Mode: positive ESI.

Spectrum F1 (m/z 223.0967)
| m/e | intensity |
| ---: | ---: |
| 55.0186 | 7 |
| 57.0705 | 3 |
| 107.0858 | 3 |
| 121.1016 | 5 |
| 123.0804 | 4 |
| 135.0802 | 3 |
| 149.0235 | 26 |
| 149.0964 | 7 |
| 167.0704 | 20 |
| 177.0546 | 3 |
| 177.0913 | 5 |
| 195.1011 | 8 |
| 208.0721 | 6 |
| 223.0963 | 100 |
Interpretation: C12H15O4+; most likely C12H14O4 as [M+H]+. No structure assigned. RT 8.2 min.
Annotated peaks: 55.0186: C3H3O+; 57.0705: C4H9+; 107.0858: C8H11+; 121.1016: C9H13+; 123.0804: C8H11O+; 135.0802: C9H11O+; 149.0235: C8H5O3+; 149.0964: C10H13O+; 167.0704: C9H11O3+; 177.0546: C10H9O3+; 177.0913: C11H13O2+; 223.0963: C12H15O4+ (precursor)

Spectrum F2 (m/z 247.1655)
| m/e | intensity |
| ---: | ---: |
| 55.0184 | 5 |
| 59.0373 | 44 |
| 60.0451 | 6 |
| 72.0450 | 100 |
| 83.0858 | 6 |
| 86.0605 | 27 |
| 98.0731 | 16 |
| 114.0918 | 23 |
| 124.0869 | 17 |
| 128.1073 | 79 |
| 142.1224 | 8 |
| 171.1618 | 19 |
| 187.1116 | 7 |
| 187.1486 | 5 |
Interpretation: C11H23N2O4+; most likely C11H22N2O4 as [M+H]+. No structure assigned. RT 8.5 min.
Structure candidates for C11H22N2O4 [M+H]+, most likely first: NC(=O)CCCCCCCCCCO[N+](=O)[O-] (in silico) (10%); something else (90%)
Annotated peaks: 55.0184: C3H3O+; 60.0451: C2H6NO+; 72.0450: C3H6NO+; 83.0858: C6H11+; 86.0605: C4H8NO+; 114.0918: C6H12NO+; 128.1073: C7H14NO+; 142.1224: C8H16NO+

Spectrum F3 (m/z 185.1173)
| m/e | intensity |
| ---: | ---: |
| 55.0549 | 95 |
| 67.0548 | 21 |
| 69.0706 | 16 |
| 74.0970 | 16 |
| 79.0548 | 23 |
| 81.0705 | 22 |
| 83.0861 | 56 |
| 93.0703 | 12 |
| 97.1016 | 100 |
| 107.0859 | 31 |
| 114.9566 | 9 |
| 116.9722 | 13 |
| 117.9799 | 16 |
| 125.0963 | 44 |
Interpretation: The ion is C10H17O3+. RT 8.5 min.
Structure candidates for C10H18O4 [M+H-H2O]+, most likely first: COC(=O)CCCCCCCC(=O)O (22%); Sebacic acid, O=C(O)CCCCCCCCC(=O)O (4%); something else (74%)
Annotated peaks: 55.0549: C4H7+; 67.0548: C5H7+; 69.0706: C5H9+; 79.0548: C6H7+; 81.0705: C6H9+; 83.0861: C6H11+; 93.0703: C7H9+; 97.1016: C7H13+; 107.0859: C8H11+; 125.0963: C8H13O+

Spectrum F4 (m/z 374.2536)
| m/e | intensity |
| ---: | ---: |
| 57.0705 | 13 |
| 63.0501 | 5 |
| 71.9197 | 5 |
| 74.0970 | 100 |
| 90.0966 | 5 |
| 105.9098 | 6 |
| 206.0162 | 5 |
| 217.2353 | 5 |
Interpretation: The ion is C19H36NO6+. RT 8.7 min.
Annotated peaks: 57.0705: C4H9+; 74.0970: C4H12N+

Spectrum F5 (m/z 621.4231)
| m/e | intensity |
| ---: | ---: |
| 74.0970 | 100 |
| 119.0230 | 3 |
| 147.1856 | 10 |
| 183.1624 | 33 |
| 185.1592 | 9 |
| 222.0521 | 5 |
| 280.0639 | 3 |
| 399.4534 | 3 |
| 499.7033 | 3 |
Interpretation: Not annotated. RT 8.8 min.

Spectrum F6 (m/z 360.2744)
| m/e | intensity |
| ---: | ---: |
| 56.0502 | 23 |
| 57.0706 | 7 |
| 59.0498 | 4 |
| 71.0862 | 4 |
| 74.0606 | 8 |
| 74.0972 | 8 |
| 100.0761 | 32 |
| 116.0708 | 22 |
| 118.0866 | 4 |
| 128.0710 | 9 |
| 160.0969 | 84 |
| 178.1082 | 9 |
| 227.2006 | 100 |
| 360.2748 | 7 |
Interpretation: C19H38NO5+; most likely C19H37NO5 as [M+H]+. No structure assigned. RT 8.9 min.
Annotated peaks: 56.0502: C3H6N+; 57.0706: C4H9+; 71.0862: C5H11+; 74.0606: C3H8NO+; 74.0972: C4H12N+; 100.0761: C5H10NO+; 116.0708: C5H10NO2+; 118.0866: C5H12NO2+; 128.0710: C6H10NO2+; 160.0969: C7H14NO3+; 178.1082: C7H16NO4+; 227.2006: C14H27O2+; 360.2748: C19H38NO5+ (precursor)

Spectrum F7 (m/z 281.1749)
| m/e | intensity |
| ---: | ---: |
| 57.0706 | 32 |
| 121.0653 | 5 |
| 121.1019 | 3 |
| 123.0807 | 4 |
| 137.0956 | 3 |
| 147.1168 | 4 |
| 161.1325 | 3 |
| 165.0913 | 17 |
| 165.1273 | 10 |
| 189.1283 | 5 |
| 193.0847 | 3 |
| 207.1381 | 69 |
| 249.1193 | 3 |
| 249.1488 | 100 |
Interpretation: The ion is C16H25O4+. RT 9.0 min.
Annotated peaks: 57.0706: C4H9+; 121.0653: C8H9O+; 165.0913: C10H13O2+; 165.1273: C11H17O+; 189.1283: C13H17O+; 207.1381: C13H19O2+; 249.1488: C15H21O3+

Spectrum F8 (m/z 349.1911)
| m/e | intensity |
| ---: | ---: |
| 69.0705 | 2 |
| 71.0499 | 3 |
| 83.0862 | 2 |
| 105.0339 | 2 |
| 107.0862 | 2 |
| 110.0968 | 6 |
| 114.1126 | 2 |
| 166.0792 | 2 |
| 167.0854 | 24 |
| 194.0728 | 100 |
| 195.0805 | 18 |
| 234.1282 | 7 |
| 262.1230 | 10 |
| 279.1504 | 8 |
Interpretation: The ion is C22H25N2O2+. RT 9.1 min.
Annotated peaks: 110.0968: C7H12N+; 167.0854: C13H11+; 194.0728: C14H10O+•; 195.0805: C14H11O+; 234.1282: C17H16N+; 262.1230: C18H16NO+; 279.1504: C18H19N2O+

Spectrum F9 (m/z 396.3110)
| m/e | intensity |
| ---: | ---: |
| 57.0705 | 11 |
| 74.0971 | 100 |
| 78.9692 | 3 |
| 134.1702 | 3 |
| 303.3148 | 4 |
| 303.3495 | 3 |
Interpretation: The ion is C23H42NO4+. RT 9.1 min.
Annotated peaks: 57.0705: C4H9+; 74.0971: C4H12N+

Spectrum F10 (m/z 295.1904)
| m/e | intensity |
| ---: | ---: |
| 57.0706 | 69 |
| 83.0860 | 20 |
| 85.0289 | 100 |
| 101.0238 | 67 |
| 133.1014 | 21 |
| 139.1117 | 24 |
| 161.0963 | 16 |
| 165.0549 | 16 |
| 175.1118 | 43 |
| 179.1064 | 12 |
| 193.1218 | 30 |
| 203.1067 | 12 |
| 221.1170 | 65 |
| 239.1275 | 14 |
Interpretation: The ion is C17H27O4+. RT 9.1 min.
Annotated peaks: 57.0706: C4H9+; 83.0860: C6H11+; 85.0289: C4H5O2+; 101.0238: C4H5O3+; 133.1014: C10H13+; 139.1117: C9H15O+; 161.0963: C11H13O+; 165.0549: C9H9O3+; 175.1118: C12H15O+; 179.1064: C11H15O2+; 221.1170: C13H17O3+; 239.1275: C13H19O4+

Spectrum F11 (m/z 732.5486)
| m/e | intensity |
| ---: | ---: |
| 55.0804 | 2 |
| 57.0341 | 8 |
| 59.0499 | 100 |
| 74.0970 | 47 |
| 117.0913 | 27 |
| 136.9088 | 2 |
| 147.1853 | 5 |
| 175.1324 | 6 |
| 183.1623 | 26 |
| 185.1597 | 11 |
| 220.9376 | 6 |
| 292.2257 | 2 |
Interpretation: The ion is C36H78NO13+. Class: Organooxygen compounds. RT 9.4 min.
Annotated peaks: 57.0341: C3H5O+; 59.0499: C3H7O+; 117.0913: C6H13O2+

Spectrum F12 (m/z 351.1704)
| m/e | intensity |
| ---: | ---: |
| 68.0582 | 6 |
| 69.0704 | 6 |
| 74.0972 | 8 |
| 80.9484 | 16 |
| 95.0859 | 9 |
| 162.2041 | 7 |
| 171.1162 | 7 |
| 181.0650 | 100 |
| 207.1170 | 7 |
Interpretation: The ion is C21H23N2O3+. RT 9.5 min.
Annotated peaks: 69.0704: C5H9+; 74.0972: C4H12N+; 95.0859: C7H11+; 181.0650: C13H9O+; 207.1170: C16H15+

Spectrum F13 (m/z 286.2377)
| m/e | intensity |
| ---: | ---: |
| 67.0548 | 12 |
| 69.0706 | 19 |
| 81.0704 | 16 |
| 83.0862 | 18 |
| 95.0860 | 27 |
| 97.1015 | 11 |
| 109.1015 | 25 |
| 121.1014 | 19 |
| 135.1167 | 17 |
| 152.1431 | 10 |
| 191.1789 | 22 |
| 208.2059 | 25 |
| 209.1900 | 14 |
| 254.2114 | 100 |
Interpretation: C16H32NO3+; most likely C16H31NO3 as [M+H]+. No structure assigned. RT 9.6 min.
Annotated peaks: 67.0548: C5H7+; 69.0706: C5H9+; 81.0704: C6H9+; 83.0862: C6H11+; 95.0860: C7H11+; 97.1015: C7H13+; 109.1015: C8H13+; 121.1014: C9H13+; 135.1167: C10H15+; 152.1431: C10H18N+; 208.2059: C14H26N+; 209.1900: C14H25O+; 254.2114: C15H28NO2+

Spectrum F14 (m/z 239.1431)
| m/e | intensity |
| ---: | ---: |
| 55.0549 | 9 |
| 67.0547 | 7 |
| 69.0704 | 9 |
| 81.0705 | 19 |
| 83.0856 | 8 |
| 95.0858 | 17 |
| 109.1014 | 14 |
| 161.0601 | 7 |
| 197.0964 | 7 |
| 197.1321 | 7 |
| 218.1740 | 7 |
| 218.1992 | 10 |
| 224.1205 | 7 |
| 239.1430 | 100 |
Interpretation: The ion is C17H19O+. RT 9.6 min.
Annotated peaks: 55.0549: C4H7+; 67.0547: C5H7+; 69.0704: C5H9+; 81.0705: C6H9+; 83.0856: C6H11+; 95.0858: C7H11+; 109.1014: C8H13+; 197.0964: C14H13O+; 197.1321: C15H17+; 224.1205: C16H16O+•; 239.1430: C17H19O+ (precursor)

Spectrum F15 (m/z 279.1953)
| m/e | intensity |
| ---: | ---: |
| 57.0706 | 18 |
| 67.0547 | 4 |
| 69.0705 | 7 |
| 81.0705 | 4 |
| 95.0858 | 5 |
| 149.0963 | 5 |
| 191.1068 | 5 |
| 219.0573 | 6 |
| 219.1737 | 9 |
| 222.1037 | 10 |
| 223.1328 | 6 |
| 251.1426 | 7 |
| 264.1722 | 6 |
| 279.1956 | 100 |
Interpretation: The ion is C17H27O3+. RT 9.7 min.
Annotated peaks: 57.0706: C4H9+; 67.0547: C5H7+; 69.0705: C5H9+; 81.0705: C6H9+; 95.0858: C7H11+; 149.0963: C10H13O+; 191.1068: C12H15O2+; 223.1328: C13H19O3+; 264.1722: C16H24O3+•; 279.1956: C17H27O3+ (precursor)

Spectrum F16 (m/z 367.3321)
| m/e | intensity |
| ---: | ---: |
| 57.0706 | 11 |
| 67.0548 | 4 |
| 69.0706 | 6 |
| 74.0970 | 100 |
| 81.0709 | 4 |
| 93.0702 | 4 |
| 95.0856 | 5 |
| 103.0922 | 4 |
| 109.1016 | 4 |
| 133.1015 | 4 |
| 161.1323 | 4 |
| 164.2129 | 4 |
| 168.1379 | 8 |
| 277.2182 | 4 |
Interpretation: The ion is C22H43N2O2+. RT 9.8 min.
Annotated peaks: 57.0706: C4H9+; 67.0548: C5H7+; 69.0706: C5H9+; 74.0970: C4H12N+; 93.0702: C7H9+; 95.0856: C7H11+; 161.1323: C12H17+; 168.1379: C10H18NO+

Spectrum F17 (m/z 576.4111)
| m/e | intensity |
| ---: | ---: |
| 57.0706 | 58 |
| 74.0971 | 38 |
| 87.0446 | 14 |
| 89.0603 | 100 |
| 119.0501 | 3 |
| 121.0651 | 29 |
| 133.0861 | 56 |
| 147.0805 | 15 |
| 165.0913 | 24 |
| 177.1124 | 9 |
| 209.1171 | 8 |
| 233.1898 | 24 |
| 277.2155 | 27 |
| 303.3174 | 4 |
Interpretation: The ion is C30H58NO9+. RT 10.0 min.
Annotated peaks: 57.0706: C4H9+; 87.0446: C4H7O2+; 89.0603: C4H9O2+; 121.0651: C8H9O+; 133.0861: C6H13O3+; 147.0805: C10H11O+; 165.0913: C10H13O2+; 177.1124: C8H17O4+; 209.1171: C12H17O3+; 233.1898: C16H25O+

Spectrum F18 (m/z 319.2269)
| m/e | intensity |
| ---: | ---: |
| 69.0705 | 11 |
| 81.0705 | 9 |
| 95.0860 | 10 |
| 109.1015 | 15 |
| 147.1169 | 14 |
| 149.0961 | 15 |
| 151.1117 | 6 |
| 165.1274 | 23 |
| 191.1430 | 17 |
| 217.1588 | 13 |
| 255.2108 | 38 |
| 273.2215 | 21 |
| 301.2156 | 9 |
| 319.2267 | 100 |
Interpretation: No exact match. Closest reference: 7-hydroxy-1,4a-dimethyl-9-oxo-7-propan-2-yl-2,3,4,4b,5,6,10,10a-octahydrophenanthrene-1-carboxylic acid, CC(C)C1(O)C=C2C(=O)CC3C(C)(C(=O)O)CCCC3(C)C2CC1 ([M+H-H2O]+ 317.2111), shifted by +2.0157 (+H2). 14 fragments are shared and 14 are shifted. That gives C20H31O3+. Treat the relationship as a lead only. RT 10.0 min.
Annotated peaks: 81.0705: C6H9+; 95.0860: C7H11+; 109.1015: C8H13+; 147.1169: C11H15+; 149.0961: C10H13O+; 151.1117: C10H15O+; 165.1274: C11H17O+; 191.1430: C13H19O+; 217.1588: C15H21O+; 255.2108: C19H27+; 273.2215: C19H29O+; 319.2267: C20H31O3+ (precursor)

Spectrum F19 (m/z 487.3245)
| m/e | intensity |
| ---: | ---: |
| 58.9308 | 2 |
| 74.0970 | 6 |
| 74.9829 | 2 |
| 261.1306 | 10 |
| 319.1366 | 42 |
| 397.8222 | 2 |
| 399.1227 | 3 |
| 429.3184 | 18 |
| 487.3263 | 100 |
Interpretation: C24H48NaO8+; most likely C24H48O8 as [M+Na]+. No structure assigned. RT 10.4 min.
Structure candidates for C24H48O8 [M+Na]+, most likely first: 3,6,9,12,15,18-Hexaoxatriacontanoic acid, CCCCCCCCCCCCOCCOCCOCCOCCOCCOCC(=O)O (43%); something else (57%)
Annotated peaks: 319.1366: C12H24NaO8+; 487.3263: C24H48NaO8+ (precursor)

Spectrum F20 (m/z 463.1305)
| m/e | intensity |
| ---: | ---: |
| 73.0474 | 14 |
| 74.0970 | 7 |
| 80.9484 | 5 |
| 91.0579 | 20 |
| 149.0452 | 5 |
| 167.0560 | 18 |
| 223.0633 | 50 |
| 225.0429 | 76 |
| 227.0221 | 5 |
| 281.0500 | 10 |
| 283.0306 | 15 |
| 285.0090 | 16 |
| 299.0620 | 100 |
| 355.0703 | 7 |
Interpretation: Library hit: CC1CN(c2ccc(OC(F)(F)F)cc2)CC(C)N1S(=O)(=O)c1cccc2c1CC(C(=O)O)C2; C23H25F3N2O5S; [M+H-2H2O]+. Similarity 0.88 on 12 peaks. RT 10.6 min.
Annotated peaks: 91.0579: C4H11S+; 223.0633: C14H9NO2+•; 281.0500: C16H8FNO3+•; 283.0306: C15H9NO3S+•; 299.0620: C16H13NO3S+•; 355.0703: C19H10F3N2O2+

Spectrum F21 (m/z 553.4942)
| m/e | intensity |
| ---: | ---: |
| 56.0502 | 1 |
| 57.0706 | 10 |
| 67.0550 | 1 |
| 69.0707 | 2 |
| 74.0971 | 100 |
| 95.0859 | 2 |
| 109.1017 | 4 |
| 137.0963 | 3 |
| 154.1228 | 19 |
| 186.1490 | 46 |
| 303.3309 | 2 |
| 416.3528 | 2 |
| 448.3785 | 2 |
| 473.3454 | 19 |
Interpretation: Best formula C33H64N2O4 as [M+H]+; not identified further. RT 11.2 min.
Annotated peaks: 57.0706: C4H9+; 74.0971: C4H12N+; 154.1228: C9H16NO+; 186.1490: C10H20NO2+

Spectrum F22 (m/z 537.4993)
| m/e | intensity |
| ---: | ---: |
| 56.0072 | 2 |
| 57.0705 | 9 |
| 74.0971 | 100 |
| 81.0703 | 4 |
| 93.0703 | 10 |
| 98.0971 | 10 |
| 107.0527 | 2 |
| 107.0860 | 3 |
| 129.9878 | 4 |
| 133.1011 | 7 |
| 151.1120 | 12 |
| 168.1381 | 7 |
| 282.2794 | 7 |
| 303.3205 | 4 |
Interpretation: Formula C33H64N2O3 ([M+H]+), rings plus double bonds: 3. No structure assigned. RT 11.3 min.
Annotated peaks: 57.0705: C4H9+; 74.0971: C4H12N+; 81.0703: C6H9+; 93.0703: C7H9+; 98.0971: C6H12N+; 133.1011: C10H13+; 151.1120: C10H15O+; 168.1381: C10H18NO+; 282.2794: C18H36NO+

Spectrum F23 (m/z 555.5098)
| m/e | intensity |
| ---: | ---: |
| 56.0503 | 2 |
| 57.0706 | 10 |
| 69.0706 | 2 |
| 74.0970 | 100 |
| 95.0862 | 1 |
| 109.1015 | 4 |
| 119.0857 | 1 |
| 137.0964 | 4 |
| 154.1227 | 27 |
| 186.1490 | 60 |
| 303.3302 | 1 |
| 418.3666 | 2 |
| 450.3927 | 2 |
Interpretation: Formula only (level 4): C33H66N2O4, [M+H]+. RT 11.5 min.
Annotated peaks: 57.0706: C4H9+; 74.0970: C4H12N+; 137.0964: C9H13O+; 154.1227: C9H16NO+; 186.1490: C10H20NO2+

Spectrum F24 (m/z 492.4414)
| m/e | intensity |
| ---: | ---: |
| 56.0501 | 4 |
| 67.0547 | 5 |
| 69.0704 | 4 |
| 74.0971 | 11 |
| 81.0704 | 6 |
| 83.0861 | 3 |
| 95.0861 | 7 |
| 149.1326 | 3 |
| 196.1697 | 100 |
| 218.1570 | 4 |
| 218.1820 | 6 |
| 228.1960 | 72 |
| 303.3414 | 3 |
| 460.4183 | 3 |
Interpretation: The ion is C31H58NO3+. RT 12.2 min.
Annotated peaks: 67.0547: C5H7+; 69.0704: C5H9+; 74.0971: C4H12N+; 81.0704: C6H9+; 95.0861: C7H11+; 196.1697: C12H22NO+; 228.1960: C13H26NO2+

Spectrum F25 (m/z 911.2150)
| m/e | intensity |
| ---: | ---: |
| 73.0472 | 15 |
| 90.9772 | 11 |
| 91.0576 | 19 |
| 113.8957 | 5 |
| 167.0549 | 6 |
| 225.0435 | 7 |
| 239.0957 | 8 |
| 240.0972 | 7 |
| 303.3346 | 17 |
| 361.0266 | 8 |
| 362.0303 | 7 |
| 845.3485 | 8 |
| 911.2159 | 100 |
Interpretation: Not annotated. RT 13.6 min.

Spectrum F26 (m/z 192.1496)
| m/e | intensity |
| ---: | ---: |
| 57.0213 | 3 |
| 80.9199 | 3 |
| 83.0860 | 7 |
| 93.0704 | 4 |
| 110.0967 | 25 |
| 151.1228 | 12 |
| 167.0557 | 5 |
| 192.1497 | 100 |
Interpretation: The ion is C11H18N3+. RT 14.4 min.
Annotated peaks: 83.0860: C6H11+; 93.0704: C7H9+; 110.0967: C7H12N+; 151.1228: C9H15N2+; 192.1497: C11H18N3+ (precursor)

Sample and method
Source given for the study: environmental samples
Acquired on: Q Exactive HF
Preparation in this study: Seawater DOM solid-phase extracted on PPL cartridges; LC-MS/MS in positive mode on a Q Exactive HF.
Material: seawater dissolved organic matter
Method: LC-MS/MS positive mode, Q Exactive HF
Setting: ocean cast 12
Extract: PPL solid-phase extraction
Study: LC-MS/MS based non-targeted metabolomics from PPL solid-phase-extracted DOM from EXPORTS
